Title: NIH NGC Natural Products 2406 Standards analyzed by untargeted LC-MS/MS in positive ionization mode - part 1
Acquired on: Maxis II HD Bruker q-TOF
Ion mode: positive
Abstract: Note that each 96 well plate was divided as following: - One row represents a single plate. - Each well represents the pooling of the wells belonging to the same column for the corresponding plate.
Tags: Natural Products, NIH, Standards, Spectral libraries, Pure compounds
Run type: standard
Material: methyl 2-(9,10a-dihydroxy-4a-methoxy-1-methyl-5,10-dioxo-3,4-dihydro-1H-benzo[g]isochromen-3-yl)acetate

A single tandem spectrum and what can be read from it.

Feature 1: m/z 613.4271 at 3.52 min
597.4045 216
596.4035 999 C30H54N5O7+ (loss of NH3)
568.4100 144 C29H54N5O6+ (loss of CH3NO)
497.3358 238 C25H45N4O6+
479.3240 260
426.2986 184
408.2872 278
401.2784 63 C19H37N4O5+
313.2121 131
295.2028 275
267.2072 90 C15H27N2O2+
196.1328 96 C11H18NO2+
86.0953 107 C5H12N+
72.0807 76 C4H10N+
What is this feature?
Likely formula C30H53N5O7 ([M+NH4]+, ion C30H57N6O7+). Class: Peptidomimetics. (p = 0.97).
Chance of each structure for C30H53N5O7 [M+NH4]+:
  Isariin B, CCCCCCC1CC(=O)NCC(=O)NC(C(C)C)C(=O)NC(CC(C)C)C(=O)NC(C)C(=O)NC(C(C)C)C(=O)O1 18%
  CCCCC(C)C1CC(=O)NCC(=O)NC(C(C)C)C(=O)NC(CC(C)C)C(=O)NC(C)C(=O)NC(C(C)C)C(=O)O1 11%
  none of these 71%
